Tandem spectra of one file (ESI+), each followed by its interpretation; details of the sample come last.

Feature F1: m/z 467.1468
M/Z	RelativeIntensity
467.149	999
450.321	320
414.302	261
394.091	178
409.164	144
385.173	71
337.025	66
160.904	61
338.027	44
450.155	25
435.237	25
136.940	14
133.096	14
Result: Unknown. Elutes at 0.6 min.

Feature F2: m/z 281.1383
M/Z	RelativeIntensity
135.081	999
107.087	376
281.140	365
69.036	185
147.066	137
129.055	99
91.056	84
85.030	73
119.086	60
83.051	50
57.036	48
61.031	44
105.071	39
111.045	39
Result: The ion is C15H21O5+. (p = 1.00). Elutes at 0.6 min.
Chance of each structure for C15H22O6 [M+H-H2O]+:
Cc1ccc(C2OC(CO)C(O)C(C(O)CO)O2)cc1C 27%
Cc1ccc(C2OCC(O)C(C(O)C(O)CO)O2)cc1C 9%
Cc1ccc(C2OCC(O)C(C(O)C(O)CO)O2)c(C)c1 7%
something else 57%

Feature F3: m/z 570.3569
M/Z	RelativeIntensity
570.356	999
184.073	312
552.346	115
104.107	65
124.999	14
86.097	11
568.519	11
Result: Fragment formulas: 552.346 C30H51NO6P+, 184.073 C5H15NO4P+. Lipid: LPC 22:5 (C30H52NO7P, [M+H]+). Elutes at 1.5 min.

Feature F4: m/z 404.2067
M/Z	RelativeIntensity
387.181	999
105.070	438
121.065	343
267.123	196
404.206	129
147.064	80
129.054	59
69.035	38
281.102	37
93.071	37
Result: C22H30NO6+; most likely C22H26O6 as [M+NH4]+. No structure assigned. (p = 0.99). Elutes at 0.5 min.
Chance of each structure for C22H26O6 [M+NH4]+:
Cc1ccc(C2OC3COC(c4ccc(C)cc4)OC3C(C(O)CO)O2)cc1 47%
Cc1cccc(C2OC3COC(c4cccc(C)c4)OC3C(C(O)CO)O2)c1 6%
Cc1ccccc1C1OC2COC(c3ccccc3C)OC2C(C(O)CO)O1 5%
Cc1ccc(C2OCC(C3OC(c4ccc(C)cc4)OC3C(O)CO)O2)cc1 4%
something else 38%

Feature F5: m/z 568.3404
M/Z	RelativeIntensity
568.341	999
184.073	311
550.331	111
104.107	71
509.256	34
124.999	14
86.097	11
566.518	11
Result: Level 3: LPC 22:6 | C30H50NO7P | [M+H]+. The chain is known only by its carbons and double bonds. Elutes at 1.3 min.

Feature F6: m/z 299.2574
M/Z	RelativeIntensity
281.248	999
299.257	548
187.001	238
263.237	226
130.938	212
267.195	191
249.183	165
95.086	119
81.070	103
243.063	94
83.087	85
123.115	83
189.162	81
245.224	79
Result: Assigned ions: 281.248 C18H33O2+, 263.237 C18H31O+, 245.224 C18H29+, 95.086 C7H11+, 83.087 C6H11+, 81.070 C6H9+. C18H35O3+; most likely C18H34O3 as [M+H]+. No structure assigned. Class: Fatty Acyls. (p = 0.95). Elutes at 0.9 min.
Chance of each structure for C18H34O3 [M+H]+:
10-Oxooctadecanoic acid, CCCCCCCCC(=O)CCCCCCCCC(=O)O 16%
FA 18:1+1O, CCCCCCCCC1OC1CCCCCCCC(=O)O 7%
9-Oxooctadecanoic acid, CCCCCCCCCC(=O)CCCCCCCC(=O)O 4%
8-oxo-octadecanoic acid, CCCCCCCCCCC(=O)CCCCCCC(=O)O 4%
something else 69%

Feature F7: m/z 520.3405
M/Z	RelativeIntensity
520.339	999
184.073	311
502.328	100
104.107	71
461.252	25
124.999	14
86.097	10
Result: Assigned ions: 502.328 C26H49NO6P+, 184.073 C5H15NO4P+. Level 3: LPC 18:2 | C26H50NO7P | [M+H]+. Elutes at 1.5 min.

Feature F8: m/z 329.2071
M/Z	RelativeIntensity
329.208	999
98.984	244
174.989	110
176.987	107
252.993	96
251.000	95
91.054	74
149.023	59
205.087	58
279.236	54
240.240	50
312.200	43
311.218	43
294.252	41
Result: Unassigned. Elutes at 1.2 min.

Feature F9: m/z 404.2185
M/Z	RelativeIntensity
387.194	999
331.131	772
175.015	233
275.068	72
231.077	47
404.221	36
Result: No annotation. Elutes at 0.8 min.

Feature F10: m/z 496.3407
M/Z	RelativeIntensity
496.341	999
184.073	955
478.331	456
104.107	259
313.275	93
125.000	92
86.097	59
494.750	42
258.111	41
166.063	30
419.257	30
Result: LPC 16:0, C24H50NO7P, [M+H]+; lysophosphatidylcholine by its class-specific fragments. Elutes at 1.6 min.

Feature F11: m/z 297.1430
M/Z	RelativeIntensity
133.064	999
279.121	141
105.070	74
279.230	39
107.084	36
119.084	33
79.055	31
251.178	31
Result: No annotation. Elutes at 0.5 min.

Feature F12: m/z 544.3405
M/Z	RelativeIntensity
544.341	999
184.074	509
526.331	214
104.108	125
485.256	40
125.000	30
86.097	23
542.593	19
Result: Assigned ions: 526.331 C28H49NO6P+, 184.074 C5H15NO4P+, 125.000 C2H6O4P+, 104.108 C5H14NO+, 86.097 C5H12N+. Level 3: LPC 20:4 | C28H50NO7P | [M+H]+. Elutes at 1.4 min.

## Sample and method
Organism: Ovis aries
Material: plasma
Dose: low
Treatment: gestational BPA
Study: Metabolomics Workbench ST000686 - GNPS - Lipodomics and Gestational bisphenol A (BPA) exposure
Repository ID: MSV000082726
